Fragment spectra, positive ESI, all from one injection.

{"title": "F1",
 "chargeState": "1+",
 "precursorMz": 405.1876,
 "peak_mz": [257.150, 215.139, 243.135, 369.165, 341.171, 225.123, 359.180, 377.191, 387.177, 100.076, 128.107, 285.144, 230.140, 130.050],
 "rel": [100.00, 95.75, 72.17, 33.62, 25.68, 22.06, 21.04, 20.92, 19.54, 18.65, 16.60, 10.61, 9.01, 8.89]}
C17H29N2O9+; most likely C17H28N2O9 as [M+H]+. No structure assigned. RT = 353 s.
Peaks:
  387.177 C17H27N2O8+ (H2O lost)
  377.191 C16H29N2O8+ (CO lost)
  369.165 C17H25N2O7+ (2 H2O lost)
  359.180 C16H27N2O7+ (CH2O2 lost)
  341.171 C16H25N2O6+ (CH2O2 + H2O lost)
  285.144 C13H21N2O5+
  257.150 C12H21N2O4+
  243.135 C11H19N2O4+
  230.140 C11H20NO4+
  225.123 C11H17N2O3+
  215.139 C10H19N2O3+
  130.050 C5H8NO3+
  128.107 C7H14NO+
  100.076 C5H10NO+

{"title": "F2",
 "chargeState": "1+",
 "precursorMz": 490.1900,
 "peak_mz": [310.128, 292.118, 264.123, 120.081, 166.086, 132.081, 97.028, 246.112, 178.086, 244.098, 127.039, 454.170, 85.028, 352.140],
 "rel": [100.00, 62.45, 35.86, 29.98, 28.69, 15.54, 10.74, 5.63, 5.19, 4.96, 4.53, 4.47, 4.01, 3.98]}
C21H32NO12+; most likely C21H31NO12 as [M+H]+. No structure assigned. Likely class: Carboxylic acids and derivatives. RT = 354 s.
Peaks:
  454.170 C21H28NO10+ (2 H2O lost)
  310.128 C15H20NO6+
  292.118 C15H18NO5+
  264.123 C14H18NO4+
  246.112 C14H16NO3+
  244.098 C14H14NO3+
  178.086 C10H12NO2+
  166.086 C9H12NO2+
  132.081 C9H10N+
  127.039 C6H7O3+
  120.081 C8H10N+
  97.028 C5H5O2+
  85.028 C4H5O2+
Possible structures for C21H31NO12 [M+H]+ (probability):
  0.24 O=C(O)C(Cc1ccccc1)NCC1(O)OCC(O)C(OC2OC(CO)C(O)C(O)C2O)C1O
  0.06 O=C(O)C(Cc1ccccc1)NCC1(O)OC(CO)C(OC2OC(CO)C(O)C(O)C2O)C1O (in silico)
  0.70 other

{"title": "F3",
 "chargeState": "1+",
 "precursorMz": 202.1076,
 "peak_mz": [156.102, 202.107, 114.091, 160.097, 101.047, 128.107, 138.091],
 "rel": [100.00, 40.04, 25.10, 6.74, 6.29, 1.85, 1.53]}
C9H16NO4+; most likely C9H15NO4 as [M+H]+. No structure assigned. RT = 360 s.
Peaks:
  202.107 precursor
  160.097 C7H14NO3+ (C2H2O lost)
  156.102 C8H14NO2+ (CH2O2 lost)
  114.091 C6H12NO+ (C3H4O3 lost)

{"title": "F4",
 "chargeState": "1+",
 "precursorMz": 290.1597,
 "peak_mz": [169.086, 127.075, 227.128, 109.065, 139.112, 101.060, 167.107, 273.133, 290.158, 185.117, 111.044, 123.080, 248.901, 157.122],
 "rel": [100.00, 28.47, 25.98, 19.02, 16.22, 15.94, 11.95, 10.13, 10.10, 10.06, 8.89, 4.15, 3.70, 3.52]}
Ion formula C13H24NO6+; adduct and structure open. RT = 365 s.
Peaks:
  290.158 precursor
  273.133 C13H21O6+ (NH3 lost)
  227.128 C12H19O4+ (CH5NO2 lost)
  185.117 C10H17O3+
  169.086 C9H13O3+
  167.107 C10H15O2+
  139.112 C9H15O+
  127.075 C7H11O2+
  123.080 C8H11O+
  111.044 C6H7O2+
  109.065 C7H9O+
  101.060 C5H9O2+

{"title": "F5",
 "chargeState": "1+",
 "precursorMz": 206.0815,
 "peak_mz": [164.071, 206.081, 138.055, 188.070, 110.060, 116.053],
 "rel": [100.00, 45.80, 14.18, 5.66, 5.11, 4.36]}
C11H12NO3+; most likely C11H11NO3 as [M+H]+. No structure assigned. RT = 368 s.
Peaks:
  206.081 precursor
  188.070 C11H10NO2+ (H2O lost)
  164.071 C9H10NO2+ (C2H2O lost)
  138.055 C7H8NO2+ (C4H4O lost)
  110.060 C6H8NO+ (C5H4O2 lost)

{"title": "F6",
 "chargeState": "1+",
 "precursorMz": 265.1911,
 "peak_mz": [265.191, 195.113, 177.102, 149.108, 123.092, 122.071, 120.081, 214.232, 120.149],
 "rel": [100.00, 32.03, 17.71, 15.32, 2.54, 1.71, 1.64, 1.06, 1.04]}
Ion formula C15H25N2O2+; adduct and structure open. RT = 369 s.
Peaks:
  265.191 precursor
  195.113 C10H15N2O2+ (C5H10 lost)
  177.102 C10H13N2O+ (C5H12O lost)
  149.108 C9H13N2+
  123.092 C7H11N2+
  120.081 C8H10N+

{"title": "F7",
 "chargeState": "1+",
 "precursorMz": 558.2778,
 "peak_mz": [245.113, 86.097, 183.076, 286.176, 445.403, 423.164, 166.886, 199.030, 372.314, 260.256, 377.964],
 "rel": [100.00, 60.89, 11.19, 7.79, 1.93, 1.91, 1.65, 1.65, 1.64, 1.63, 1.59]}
Ion formula C24H40N5O10+; adduct and structure open. RT = 373 s.
Peaks:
  286.176 C13H24N3O4+
  245.113 C10H17N2O5+
  183.076 C8H11N2O3+
  86.097 C5H12N+

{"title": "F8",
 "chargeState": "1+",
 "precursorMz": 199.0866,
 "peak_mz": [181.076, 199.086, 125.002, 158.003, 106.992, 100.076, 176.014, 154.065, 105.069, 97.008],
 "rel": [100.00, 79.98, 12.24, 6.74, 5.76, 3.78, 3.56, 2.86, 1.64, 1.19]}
C12H11N2O+; most likely C12H10N2O as [M+H]+. No structure assigned. RT = 375 s.
Peaks:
  199.086 precursor
  181.076 C12H9N2+ (H2O lost)
Possible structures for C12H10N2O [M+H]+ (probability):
  0.07 OCc1nccc2c1[nH]c1ccccc12
  0.05 9H-pyrido[3,4-b]indol-3-ylmethanol, OCc1cc2c(cn1)[nH]c1ccccc12
  0.03 4-Nitrosodiphenylamine, O=Nc1ccc(Nc2ccccc2)cc1
  0.85 other

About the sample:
Acquired on: Q-Exactive
Preparation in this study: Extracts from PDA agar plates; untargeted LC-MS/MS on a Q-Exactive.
Run type: medium control
Medium: PDA agar
Study: Fusarium - Serratia Interaction
